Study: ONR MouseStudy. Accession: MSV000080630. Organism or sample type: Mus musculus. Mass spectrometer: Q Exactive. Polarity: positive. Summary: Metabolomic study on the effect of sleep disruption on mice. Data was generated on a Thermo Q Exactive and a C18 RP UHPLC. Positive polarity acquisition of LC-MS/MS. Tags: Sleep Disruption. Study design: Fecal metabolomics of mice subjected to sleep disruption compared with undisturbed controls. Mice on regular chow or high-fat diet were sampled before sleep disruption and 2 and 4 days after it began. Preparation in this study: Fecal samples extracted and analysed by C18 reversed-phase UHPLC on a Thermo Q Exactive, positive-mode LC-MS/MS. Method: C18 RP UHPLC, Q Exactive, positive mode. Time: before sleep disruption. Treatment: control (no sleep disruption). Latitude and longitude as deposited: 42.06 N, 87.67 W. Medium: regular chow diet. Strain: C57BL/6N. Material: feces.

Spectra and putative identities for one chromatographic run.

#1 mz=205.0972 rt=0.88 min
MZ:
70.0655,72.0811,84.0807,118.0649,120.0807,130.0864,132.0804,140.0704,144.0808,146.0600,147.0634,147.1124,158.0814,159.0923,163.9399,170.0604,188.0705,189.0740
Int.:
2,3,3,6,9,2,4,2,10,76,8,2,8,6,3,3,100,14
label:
-,-,-,C8H8N+ (loss of C3H5NO2),-,-,C9H10N+ (loss of C2H3NO2),-,C10H10N+ (loss of CH3NO2),C9H8NO+ (loss of C2H5NO),-,-,-,C10H11N2+ (loss of CH2O2),-,C11H8NO+ (loss of H2O + NH3),C11H10NO2+ (loss of NH3),-
Annotation: [M+H]+ of Tryptophan (C11H12N2O2); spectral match. NC(Cc1c[nH]c2ccccc12)C(=O)O Could also be O=C(O)CNCc1c[nH]c2ccccc12.

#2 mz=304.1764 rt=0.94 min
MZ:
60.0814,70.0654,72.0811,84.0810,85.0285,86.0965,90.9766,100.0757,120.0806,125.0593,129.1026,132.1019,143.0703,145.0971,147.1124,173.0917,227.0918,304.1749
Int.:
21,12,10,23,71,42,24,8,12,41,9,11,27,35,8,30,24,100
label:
C3H10N+,C4H8N+,C4H10N+,C5H10N+,C4H5O2+,C5H12N+,-,C5H10NO+,C8H10N+ (loss of C6H16O6),C7H9O2+ (loss of C7H17NO4),-,C6H14NO2+ (loss of C8H12O4),C7H11O3+ (loss of C7H15NO3),-,-,-,C11H15O5+ (loss of C3H11NO),C14H26NO6+ (precursor)
Annotation: [M+H]+ of CAR 7:1;O2, C14H25NO6 (rule-based lipid annotation).

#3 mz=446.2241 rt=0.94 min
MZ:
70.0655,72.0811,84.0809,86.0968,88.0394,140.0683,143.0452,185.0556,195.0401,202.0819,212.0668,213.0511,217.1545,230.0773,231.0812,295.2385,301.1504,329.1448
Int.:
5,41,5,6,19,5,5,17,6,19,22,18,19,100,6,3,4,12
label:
C4H8N+,C4H10N+,C5H10N+,C5H12N+,C3H6NO2+,-,C5H7N2O3+,C7H9N2O4+,C8H7N2O4+,C7H12N3O4+,C8H10N3O4+,C8H9N2O5+,C10H21N2O3+,C8H12N3O5+,-,-,-,C13H21N4O6+ (loss of C5H11NO2)
Annotation: Ion C18H32N5O8+, likely [M+H]+ of C18H31N5O8; structure open. Estimated probability 0.99.
Structure candidates for C18H31N5O8 [M+H]+, most likely first: 0.18 CC(C)C(NC(=O)C(NC(=O)C(CC(N)=O)NC(=O)C(N)CC(=O)O)C(C)C)C(=O)O (in silico) | 0.82 other

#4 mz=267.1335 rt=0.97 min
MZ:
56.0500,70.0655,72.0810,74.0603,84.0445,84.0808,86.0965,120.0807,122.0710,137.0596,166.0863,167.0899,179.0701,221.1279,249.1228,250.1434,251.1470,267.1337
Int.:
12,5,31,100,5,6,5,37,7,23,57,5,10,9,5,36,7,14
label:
C3H6N+,C4H8N+ (loss of C9H11NO4),C4H10N+ (loss of C9H9NO4),C3H8NO+ (loss of C10H11NO3),C4H6NO+ (loss of C9H13NO3),C5H10N+ (loss of C8H9NO4),C5H12N+ (loss of C8H7NO4),C8H10N+ (loss of C5H9NO4),-,C8H9O2+ (loss of C5H10N2O2),C9H12NO2+ (loss of C4H7NO2),-,C10H11O3+ (loss of C3H8N2O),C12H17N2O2+ (loss of CH2O2),C13H17N2O3+ (loss of H2O),-,-,C13H19N2O4+ (precursor)
Annotation: C13H18N2O4, [M+H]+: H-Thr-Phe-OH or an isomer (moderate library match). CC(O)C(N)C(=O)NC(Cc1ccccc1)C(=O)O

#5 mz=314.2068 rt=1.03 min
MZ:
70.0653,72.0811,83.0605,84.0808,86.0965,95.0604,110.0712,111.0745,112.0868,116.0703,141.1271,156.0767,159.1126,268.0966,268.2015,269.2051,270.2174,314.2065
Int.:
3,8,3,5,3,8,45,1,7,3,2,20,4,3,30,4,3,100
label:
C4H8N+,C4H10N+,C4H7N2+,C5H10N+,C5H12N+,C5H7N2+,C5H8N3+,-,C5H10N3+,C5H10NO2+ (loss of C10H18N2O2),C9H17O+ (loss of C6H11N3O3),C6H10N3O2+ (loss of C9H18O2),-,-,C14H26N3O2+ (loss of CH2O2),-,C14H28N3O2+ (loss of CO2),C15H28N3O4+ (precursor)
Annotation: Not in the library, but it fragments like a known compound (CCCCCCCCC(=O)NC(Cc1c[nH]cn1)C(=O)O) offset by +18.0106 = +H2O. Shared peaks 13, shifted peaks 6. Ion formula C15H28N3O4+. Probably water added: a hydrated form, or a less dehydrated ion of the same compound; the site is not known. The formula is firmer than the structure.

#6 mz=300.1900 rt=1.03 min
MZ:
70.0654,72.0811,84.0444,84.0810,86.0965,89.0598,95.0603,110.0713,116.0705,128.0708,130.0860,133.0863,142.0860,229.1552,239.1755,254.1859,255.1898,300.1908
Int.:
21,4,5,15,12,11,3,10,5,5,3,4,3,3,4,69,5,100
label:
C4H8N+,C4H10N+,C4H6NO+,C5H10N+,C5H12N+,-,C5H7N2+,C5H8N3+ (loss of C9H18O4),C5H10NO2+ (loss of C9H16N2O2),C6H10NO2+ (loss of C8H16N2O2),C6H12NO2+ (loss of C8H14N2O2),-,C7H12NO2+ (loss of C7H14N2O2),C11H21N2O3+ (loss of C3H5NO),C13H23N2O2+ (loss of CH3NO2),C13H24N3O2+ (loss of CH2O2),-,C14H26N3O4+ (precursor)
Annotation: Ion C14H26N3O4+, likely [M+H]+ of C14H25N3O4; structure open. Estimated probability 0.96.

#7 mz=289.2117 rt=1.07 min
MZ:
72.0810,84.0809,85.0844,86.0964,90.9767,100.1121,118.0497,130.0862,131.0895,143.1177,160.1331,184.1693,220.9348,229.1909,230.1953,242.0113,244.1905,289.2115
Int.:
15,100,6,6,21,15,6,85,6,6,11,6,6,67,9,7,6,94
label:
C4H10N+,C5H10N+,-,C5H12N+,-,C6H14N+ (loss of C8H15NO4),C4H8NO3+ (loss of C10H21NO),C6H12NO2+ (loss of C8H17NO2),-,C7H15N2O+ (loss of C7H14O3),C8H18NO2+ (loss of C6H11NO2),C11H22NO+ (loss of C3H7NO3),-,C12H25N2O2+ (loss of C2H4O2),-,-,C13H26NO3+ (loss of CH3NO),C14H29N2O4+ (precursor)
Annotation: Ion C14H29N2O4+, likely [M+H]+ of C14H28N2O4; structure open. Likely class: Carboxylic acids and derivatives. Estimated probability 0.96.

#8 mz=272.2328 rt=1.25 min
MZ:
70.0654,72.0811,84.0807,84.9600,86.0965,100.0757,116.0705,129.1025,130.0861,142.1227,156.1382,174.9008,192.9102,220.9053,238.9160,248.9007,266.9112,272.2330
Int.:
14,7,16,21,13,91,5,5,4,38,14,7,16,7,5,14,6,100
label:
C4H8N+,C4H10N+,C5H10N+ (loss of C9H20N2O2),-,C5H12N+ (loss of C9H18N2O2),C5H10NO+ (loss of C9H20N2O),C5H10NO2+ (loss of C9H20N2),C6H13N2O+ (loss of C8H17NO),C6H12NO2+ (loss of C8H18N2),C8H16NO+ (loss of C6H14N2O),C9H18NO+ (loss of C5H12N2O),-,-,-,-,-,-,C14H30N3O2+ (precursor)
Annotation: The ion is C14H30N3O2+. Estimated probability 0.93.

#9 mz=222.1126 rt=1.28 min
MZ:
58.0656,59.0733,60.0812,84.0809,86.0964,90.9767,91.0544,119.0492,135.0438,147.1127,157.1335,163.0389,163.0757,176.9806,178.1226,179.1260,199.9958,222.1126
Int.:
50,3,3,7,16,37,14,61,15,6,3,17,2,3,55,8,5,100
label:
C3H8N+ (loss of C9H8O3),-,C3H10N+ (loss of C9H6O3),C5H10N+ (loss of C7H6O3),C5H12N+ (loss of C7H4O3),-,C7H7+ (loss of C5H9NO3),C8H7O+ (loss of C4H9NO2),C8H7O2+ (loss of C4H9NO),-,-,C9H7O3+ (loss of C3H9N),-,-,C11H16NO+ (loss of CO2),-,-,C12H16NO3+ (precursor)
Annotation: The ion is C12H16NO3+. Estimated probability 1.00.
Structure candidates for C12H16NO3 [M]+, most likely first: 0.09 C[N+](C)(C)CC(=O)c1ccc(C(=O)O)cc1 (in silico) | 0.07 C[N+](C)(C)C(C(=O)O)C(=O)c1ccccc1 (in silico) | 0.84 other

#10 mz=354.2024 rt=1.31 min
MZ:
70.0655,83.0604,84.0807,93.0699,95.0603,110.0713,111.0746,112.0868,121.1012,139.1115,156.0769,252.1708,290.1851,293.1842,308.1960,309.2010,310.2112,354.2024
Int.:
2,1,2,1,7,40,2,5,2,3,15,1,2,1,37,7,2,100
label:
C4H8N+,C4H7N2+,C5H10N+,-,C5H7N2+,C5H8N3+,-,C5H10N3+,-,-,C6H10N3O2+ (loss of C11H18O3),-,C16H24N3O2+ (loss of CH2O2 + H2O),C16H25N2O3+ (loss of CH3NO2),C16H26N3O3+ (loss of CH2O2),-,C16H28N3O3+ (loss of CO2),C17H28N3O5+ (precursor)
Annotation: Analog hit: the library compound | CCCCCCCCC(=O)NC(Cc1c[nH]cn1)C(=O)O | [M+H]+ | delta +58.0055 | +C2H2O2. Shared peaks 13, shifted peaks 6. Formula C17H27N3O5, [M+H]+. The formula is firmer than the structure.

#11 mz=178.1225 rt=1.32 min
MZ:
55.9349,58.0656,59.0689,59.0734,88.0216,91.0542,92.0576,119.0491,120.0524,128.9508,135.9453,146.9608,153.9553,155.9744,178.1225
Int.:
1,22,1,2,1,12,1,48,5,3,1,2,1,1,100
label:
-,C3H8N+ (loss of C8H8O),-,-,-,C7H7+ (loss of C4H9NO),-,C8H7O+ (loss of C3H9N),-,-,-,-,-,-,C11H16NO+ (precursor)
Annotation: The ion is C11H16NO+. Likely class: Benzene and substituted derivatives. Estimated probability 1.00.
Structure candidates for C11H16NO [M]+, most likely first: 0.18 (3-formylphenyl)methyl-trimethylazanium, C[N+](C)(C)Cc1cccc(C=O)c1 | 0.18 (2-formylphenyl)methyl-trimethylazanium, C[N+](C)(C)Cc1ccccc1C=O | 0.16 trimethyl(phenacyl)azanium, C[N+](C)(C)CC(=O)c1ccccc1 | 0.04 (4-formylphenyl)methyl-trimethylazanium, C[N+](C)(C)Cc1ccc(C=O)cc1 | 0.44 other

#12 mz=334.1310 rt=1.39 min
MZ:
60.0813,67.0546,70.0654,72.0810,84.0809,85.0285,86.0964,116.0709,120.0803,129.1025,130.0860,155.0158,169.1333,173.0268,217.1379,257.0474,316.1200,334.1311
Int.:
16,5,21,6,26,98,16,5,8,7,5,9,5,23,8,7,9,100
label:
C3H10N+,C5H7+,C4H8N+,C4H10N+,C5H10N+,C4H5O2+,C5H12N+,C5H10NO2+,C8H10N+,-,C6H12NO2+,C7H7O2S+ (loss of C7H17NO4),-,C7H9O3S+ (loss of C7H15NO3),-,C11H13O5S+ (loss of C3H11NO),C14H22NO5S+ (loss of H2O),C14H24NO6S+ (precursor)
Annotation: Ion C14H24NO6S+, likely [M+H]+ of C14H23NO6S; structure open. Likely class: Fatty Acyls. Estimated probability 0.93.

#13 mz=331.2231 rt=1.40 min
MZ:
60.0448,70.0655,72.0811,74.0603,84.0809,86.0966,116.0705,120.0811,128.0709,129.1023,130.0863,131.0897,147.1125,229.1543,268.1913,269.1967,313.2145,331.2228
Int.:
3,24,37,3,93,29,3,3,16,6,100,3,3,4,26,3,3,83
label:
-,C4H8N+,C4H10N+,-,C5H10N+,C5H12N+,C5H10NO2+,-,C6H10NO2+,C6H13N2O+,C6H12NO2+,-,C6H15N2O2+ (loss of C10H16O3),-,C15H26NO3+ (loss of CH5NO2),-,-,C16H31N2O5+ (precursor)
Annotation: Level 3: related to the [M+H]+ ion of Lys-C8:0, CCCCCCCC(=O)NC(CCCCN)C(=O)O, with +C2H2O2 (+58.0055 Da). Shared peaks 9, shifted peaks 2. Ion C16H31N2O5+, neutral C16H30N2O5. The scaffold is a hypothesis.

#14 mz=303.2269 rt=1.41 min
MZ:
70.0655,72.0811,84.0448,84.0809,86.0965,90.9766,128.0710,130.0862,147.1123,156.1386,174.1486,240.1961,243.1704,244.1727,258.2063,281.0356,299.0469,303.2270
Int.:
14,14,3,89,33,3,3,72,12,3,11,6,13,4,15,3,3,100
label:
C4H8N+,C4H10N+,C4H6NO+,C5H10N+,C5H12N+,-,C6H10NO2+ (loss of C9H21NO2),C6H12NO2+ (loss of C9H19NO2),C6H15N2O2+ (loss of C9H16O2),C9H18NO+ (loss of C6H13NO3),C9H20NO2+ (loss of C6H11NO2),C14H26NO2+ (loss of CH5NO2),-,-,C14H28NO3+ (loss of CH3NO),-,-,C15H31N2O4+ (precursor)
Annotation: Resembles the [M+H]+ spectrum of Lys-C8:0 (CCCCCCCC(=O)NC(CCCCN)C(=O)O, m/z 273.2173); the precursor differs by +CH2O. (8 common, 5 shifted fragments) So [M+H]+ of C15H30N2O4. The formula is firmer than the structure.

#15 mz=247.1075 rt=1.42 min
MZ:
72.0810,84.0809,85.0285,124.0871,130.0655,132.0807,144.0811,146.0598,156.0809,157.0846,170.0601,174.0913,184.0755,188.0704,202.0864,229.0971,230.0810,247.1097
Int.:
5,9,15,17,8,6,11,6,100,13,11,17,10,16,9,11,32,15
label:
C4H10N+ (loss of C9H5NO3),C5H10N+ (loss of C8H5NO3),C4H5O2+ (loss of C9H10N2O),-,C9H8N+ (loss of C4H7NO3),C9H10N+ (loss of C4H5NO3),C10H10N+ (loss of C3H5NO3),C9H8NO+ (loss of C4H7NO2),C11H10N+ (loss of C2H5NO3),-,C11H8NO+ (loss of C2H7NO2),C11H12NO+ (loss of C2H3NO2),C12H10NO+ (loss of CH5NO2),C11H10NO2+ (loss of C2H5NO),C12H12NO2+ (loss of CH3NO),C13H13N2O2+ (loss of H2O),C13H12NO3+ (loss of NH3),C13H15N2O3+ (precursor)
Annotation: Ion C13H15N2O3+, likely [M+H]+ of C13H14N2O3; structure open. Estimated probability 0.95.
Structure candidates for C13H14N2O3 [M+H]+, most likely first: 0.43 O=C(O)C1Cc2c([nH]c3ccccc23)C(CO)N1 | 0.04 2-amino-5-(1H-indol-3-yl)-4-oxopentanoic acid, NC(CC(=O)Cc1c[nH]c2ccccc12)C(=O)O | 0.53 other

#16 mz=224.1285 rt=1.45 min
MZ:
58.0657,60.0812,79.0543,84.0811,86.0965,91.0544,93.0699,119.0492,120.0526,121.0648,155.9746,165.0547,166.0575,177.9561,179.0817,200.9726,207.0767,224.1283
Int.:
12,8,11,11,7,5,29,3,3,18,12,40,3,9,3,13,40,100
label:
C3H8N+ (loss of C9H10O3),C3H10N+ (loss of C9H8O3),C6H7+ (loss of C6H11NO3),C5H10N+ (loss of C7H8O3),C5H12N+ (loss of C7H6O3),C7H7+ (loss of C5H11NO3),C7H9+ (loss of C5H9NO3),C8H7O+ (loss of C4H11NO2),-,C8H9O+ (loss of C4H9NO2),-,C9H9O3+ (loss of C3H9N),-,-,-,-,-,C12H18NO3+ (precursor)
Annotation: The ion is C12H18NO3+. Estimated probability 1.00.

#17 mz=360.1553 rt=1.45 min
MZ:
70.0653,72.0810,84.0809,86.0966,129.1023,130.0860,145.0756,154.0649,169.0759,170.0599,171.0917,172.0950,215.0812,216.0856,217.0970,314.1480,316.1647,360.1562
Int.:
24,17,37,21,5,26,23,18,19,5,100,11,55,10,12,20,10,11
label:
C4H8N+,C4H10N+,C5H10N+,C5H12N+,C6H13N2O+,C6H12NO2+,C9H9N2+,C11H8N+,C11H9N2+ (loss of C7H13NO5),C11H8NO+ (loss of C7H14N2O4),C11H11N2+ (loss of C7H11NO5),-,C12H11N2O2+ (loss of C6H11NO3),-,C12H13N2O2+ (loss of C6H9NO3),C17H20N3O3+ (loss of CH2O2),C17H22N3O3+ (loss of CO2),C18H22N3O5+ (precursor)
Annotation: Ion C18H22N3O5+, likely [M+H]+ of C18H21N3O5; structure open. Estimated probability 0.93.
Structure candidates for C18H21N3O5 [M+H]+, most likely first: 0.10 CC(C)C(NC(=O)C1Cc2c([nH]c3ccccc23)C(C(=O)O)N1)C(=O)O (in silico) | 0.90 other

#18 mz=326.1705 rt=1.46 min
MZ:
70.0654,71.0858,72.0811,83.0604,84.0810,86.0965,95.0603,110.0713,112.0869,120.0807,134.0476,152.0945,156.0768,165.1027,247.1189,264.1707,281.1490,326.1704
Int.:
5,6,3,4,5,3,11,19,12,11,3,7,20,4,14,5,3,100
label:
C4H8N+,C5H11+,C4H10N+,C4H7N2+,C5H10N+,C5H12N+,C5H7N2+,C5H8N3+,C5H10N3+,C8H10N+,C7H6N2O+•,C8H12N2O+•,C6H10N3O2+ (loss of C9H14O3),C9H13N2O+ (loss of C6H11NO4),C14H17NO3+•,C14H22N3O2+ (loss of CH2O3),C14H21N2O4+ (loss of CH3NO),C15H24N3O5+ (precursor)
Annotation: Ion C15H24N3O5+, likely [M+H]+ of C15H23N3O5; structure open. Likely class: Carboxylic acids and derivatives. Estimated probability 0.88.

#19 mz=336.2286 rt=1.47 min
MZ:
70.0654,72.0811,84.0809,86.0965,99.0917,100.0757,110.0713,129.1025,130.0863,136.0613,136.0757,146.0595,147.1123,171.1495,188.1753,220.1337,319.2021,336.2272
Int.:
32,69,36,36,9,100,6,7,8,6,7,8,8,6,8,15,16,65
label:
C4H8N+,C4H10N+,C5H10N+,C5H12N+,C5H11N2+,C5H10NO+,C5H8N3+,C6H13N2O+,C6H12NO2+,-,C8H10NO+,C9H8NO+ (loss of C9H22N2O2),C6H15N2O2+ (loss of C12H15NO),C9H19N2O+ (loss of C9H11NO2),C9H22N3O+ (loss of C9H8O2),C13H18NO2+ (loss of C5H12N2O),C18H27N2O3+ (loss of NH3),C18H30N3O3+ (precursor)
Annotation: Ion C18H30N3O3+, likely [M+H]+ of C18H29N3O3; structure open. Estimated probability 0.87.

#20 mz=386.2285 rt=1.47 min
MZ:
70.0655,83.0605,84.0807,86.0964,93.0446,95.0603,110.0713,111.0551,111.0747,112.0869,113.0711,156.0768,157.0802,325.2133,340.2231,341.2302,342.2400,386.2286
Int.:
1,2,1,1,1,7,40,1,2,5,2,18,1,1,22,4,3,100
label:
-,C4H7N2+,-,-,C5H5N2+,C5H7N2+,C5H8N3+,-,-,C5H10N3+,-,C6H10N3O2+,-,-,C17H30N3O4+ (loss of CH2O2),-,C17H32N3O4+ (loss of CO2),C18H32N3O6+ (precursor)
Annotation: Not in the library, but it fragments like a known compound (CCCCCC(C)NC(Cc1cnc[nH]1)C(=O)O) offset by +132.0423 = +C5H8O4. (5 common, 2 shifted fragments) Likely C18H31N3O6, observed as [M+H]+. The scaffold is a hypothesis.

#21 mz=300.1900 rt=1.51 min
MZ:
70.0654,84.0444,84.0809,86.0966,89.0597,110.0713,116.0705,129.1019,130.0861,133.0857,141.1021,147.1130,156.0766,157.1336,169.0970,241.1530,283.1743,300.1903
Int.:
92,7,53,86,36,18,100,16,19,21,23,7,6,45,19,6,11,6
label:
C4H8N+,C4H6NO+,C5H10N+,C5H12N+,-,C5H8N3+ (loss of C9H18O4),C5H10NO2+ (loss of C9H16N2O2),C6H13N2O+ (loss of C8H13NO3),C6H12NO2+ (loss of C8H14N2O2),-,C7H13N2O+ (loss of C7H13NO3),C6H15N2O2+ (loss of C8H11NO2),C6H10N3O2+ (loss of C8H16O2),C8H17N2O+ (loss of C6H9NO3),C8H13N2O2+ (loss of C6H13NO2),C12H21N2O3+ (loss of C2H5NO),-,C14H26N3O4+ (precursor)
Annotation: Ion C14H26N3O4+, likely [M+H]+ of C14H25N3O4; structure open. Likely class: Carboxylic acids and derivatives. Estimated probability 0.96.
Structure candidates for C14H25N3O4 [M+H]+, most likely first: 0.50 Ala-Ile-Pro, CCC(C)C(NC(=O)C(C)N)C(=O)N1CCCC1C(=O)O | 0.04 Ala-Leu-Pro, CC(C)CC(NC(=O)C(C)N)C(=O)N1CCCC1C(=O)O | 0.03 Leu-Ala-Pro, CC(C)CC(N)C(=O)NC(C)C(=O)N1CCCC1C(=O)O | 0.43 other

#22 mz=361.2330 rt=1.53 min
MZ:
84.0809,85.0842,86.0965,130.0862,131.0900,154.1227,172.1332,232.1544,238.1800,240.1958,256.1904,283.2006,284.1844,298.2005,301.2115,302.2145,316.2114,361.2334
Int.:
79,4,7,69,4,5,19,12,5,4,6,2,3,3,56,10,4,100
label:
C5H10N+,-,C5H12N+,C6H12NO2+,-,C9H16NO+,C9H18NO2+ (loss of C8H15NO4),C11H22NO4+ (loss of C6H11NO2),C14H24NO2+ (loss of C3H9NO4),C14H26NO2+ (loss of C3H7NO4),C14H26NO3+ (loss of C3H7NO3),-,C15H26NO4+ (loss of C2H7NO2),-,C15H29N2O4+ (loss of C2H4O2),-,C16H30NO5+ (loss of CH3NO),C17H33N2O6+ (precursor)
Annotation: Ion C17H33N2O6+, likely [M+H]+ of C17H32N2O6; structure open. Likely class: Carboxylic acids and derivatives. Estimated probability 0.93.

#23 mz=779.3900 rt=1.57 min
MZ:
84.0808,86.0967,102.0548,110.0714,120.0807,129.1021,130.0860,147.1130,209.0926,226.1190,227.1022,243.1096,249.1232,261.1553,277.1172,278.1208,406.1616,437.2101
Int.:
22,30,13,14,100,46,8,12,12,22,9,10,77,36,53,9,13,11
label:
C5H10N+,C5H12N+,C4H8NO2+,C5H8N3+,C8H10N+,C6H13N2O+,C6H12NO2+,C6H15N2O2+,C10H13N2O3+,C10H16N3O3+,C10H15N2O4+,-,C13H17N2O3+,-,-,-,-,-
Annotation: Ion C35H55N8O12+, likely [M+H]+ of C35H54N8O12; structure open. Likely class: Carboxylic acids and derivatives. Estimated probability 0.95.

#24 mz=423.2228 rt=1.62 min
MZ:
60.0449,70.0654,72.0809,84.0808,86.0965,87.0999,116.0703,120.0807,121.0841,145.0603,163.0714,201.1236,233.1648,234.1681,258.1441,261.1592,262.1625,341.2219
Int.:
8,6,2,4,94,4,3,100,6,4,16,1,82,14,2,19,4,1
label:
C2H6NO+,C4H8N+,-,C5H10N+,C5H12N+,-,-,C8H10N+,-,-,C5H11N2O4+,-,C14H21N2O+ (loss of C6H10N2O5),-,-,C15H21N2O2+ (loss of C5H10N2O4),-,-
Annotation: Ion C20H31N4O6+, likely [M+H]+ of C20H30N4O6; structure open. Likely class: Polypeptides. Estimated probability 1.00.
Structure candidates for C20H30N4O6 [M+H]+, most likely first: 0.18 CCC(C)C(NC(=O)C(N)Cc1ccccc1)C(=O)NC(CO)C(=O)NCC(=O)O (in silico) | 0.82 other

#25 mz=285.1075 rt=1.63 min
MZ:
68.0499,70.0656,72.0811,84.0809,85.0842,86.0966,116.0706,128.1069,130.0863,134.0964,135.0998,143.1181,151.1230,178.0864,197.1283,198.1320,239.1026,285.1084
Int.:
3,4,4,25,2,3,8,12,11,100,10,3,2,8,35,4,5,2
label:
-,C4H8N+,-,C5H10N+,-,-,C5H10NO2+ (loss of C7H7NO4),C7H14NO+ (loss of C5H3NO5),C6H12NO2+ (loss of C6H5NO4),C9H12N+ (loss of C3H5NO6),-,-,-,C10H12NO2+ (loss of C2H5NO4),C10H17N2O2+ (loss of C2O4),-,C11H15N2O4+ (loss of CH2O2),C12H17N2O6+ (precursor)
Annotation: C12H17N2O6+ fits the precursor and fragments; [M+H]+ of C12H16N2O6. Structure not assigned.

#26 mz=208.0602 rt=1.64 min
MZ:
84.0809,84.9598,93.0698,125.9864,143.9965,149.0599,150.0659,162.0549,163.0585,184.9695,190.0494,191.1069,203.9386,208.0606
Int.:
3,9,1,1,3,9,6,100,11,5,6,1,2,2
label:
-,-,-,-,-,C9H9O2+ (loss of CHNO2),-,C9H8NO2+ (loss of CH2O2),-,-,C10H8NO3+ (loss of H2O),-,-,C10H10NO4+ (precursor)
Annotation: Ion C10H10NO4+, likely [M+H]+ of C10H9NO4; structure open. Estimated probability 0.90.

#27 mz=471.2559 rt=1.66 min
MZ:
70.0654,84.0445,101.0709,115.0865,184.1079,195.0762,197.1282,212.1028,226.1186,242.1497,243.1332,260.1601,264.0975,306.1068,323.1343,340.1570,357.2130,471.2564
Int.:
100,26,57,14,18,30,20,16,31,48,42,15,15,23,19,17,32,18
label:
C4H8N+,C4H6NO+,C4H9N2O+,C5H11N2O+,C8H14N3O2+,C9H11N2O3+,C10H17N2O2+,C9H14N3O3+,C10H16N3O3+,C11H20N3O3+,C11H19N2O4+,C11H22N3O4+,C12H14N3O4+,-,C14H19N4O5+ (loss of C6H16N2O2),-,C16H29N4O5+ (loss of C4H6N2O2),C20H35N6O7+ (precursor)
Annotation: Ion C20H35N6O7+, likely [M+H]+ of C20H34N6O7; structure open. Estimated probability 1.00.
Structure candidates for C20H34N6O7 [M+H]+, most likely first: 0.09 CC(C)CC(NC(=O)C(CCC(N)=O)NC(=O)C1CCCN1C(=O)C(N)CC(N)=O)C(=O)O (in silico) | 0.04 CCC(C)C(NC(=O)C(CCC(N)=O)NC(=O)C1CCCN1C(=O)C(N)CC(N)=O)C(=O)O (in silico) | 0.87 other

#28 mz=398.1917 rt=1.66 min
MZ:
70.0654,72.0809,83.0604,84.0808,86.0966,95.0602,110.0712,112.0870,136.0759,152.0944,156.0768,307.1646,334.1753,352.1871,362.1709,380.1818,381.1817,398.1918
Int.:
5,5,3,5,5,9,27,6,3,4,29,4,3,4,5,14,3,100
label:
C4H8N+,C4H10N+,C4H7N2+,C5H10N+,C5H12N+,C5H7N2+,C5H8N3+,C5H10N3+,C8H10NO+,C8H12N2O+•,C6H10N3O2+,C16H23N2O4+ (loss of C2H5NO3),C17H24N3O4+ (loss of CH2O2 + H2O),C17H26N3O5+ (loss of CH2O2),C18H24N3O5+ (loss of 2 H2O),C18H26N3O6+ (loss of H2O),-,C18H28N3O7+ (precursor)
Annotation: Ion C18H28N3O7+, likely [M+H]+ of C18H27N3O7; structure open. Estimated probability 0.94.

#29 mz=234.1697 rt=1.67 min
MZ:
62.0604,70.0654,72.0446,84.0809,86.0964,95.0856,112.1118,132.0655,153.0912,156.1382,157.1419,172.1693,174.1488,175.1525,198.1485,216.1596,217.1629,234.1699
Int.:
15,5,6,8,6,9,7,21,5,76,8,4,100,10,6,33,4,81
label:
C2H8NO+ (loss of C9H16O3),C4H8N+ (loss of C7H16O4),C3H6NO+ (loss of C8H18O3),C5H10N+ (loss of C6H14O4),C5H12N+ (loss of C6H12O4),C7H11+ (loss of C4H13NO4),C7H14N+ (loss of C4H10O4),C5H10NO3+ (loss of C6H14O),C9H13O2+ (loss of C2H11NO2),C9H18NO+ (loss of C2H6O3),-,C10H22NO+ (loss of CH2O3),C9H20NO2+ (loss of C2H4O2),-,C11H20NO2+ (loss of 2 H2O),C11H22NO3+ (loss of H2O),-,C11H24NO4+ (precursor)
Annotation: Ion C11H24NO4+, likely [M+H]+ of C11H23NO4; structure open. Estimated probability 0.98.
Structure candidates for C11H23NO4 [M+H]+, most likely first: 0.11 CCCCCC(O)C(CC(=O)O)NCCO (in silico) | 0.89 other
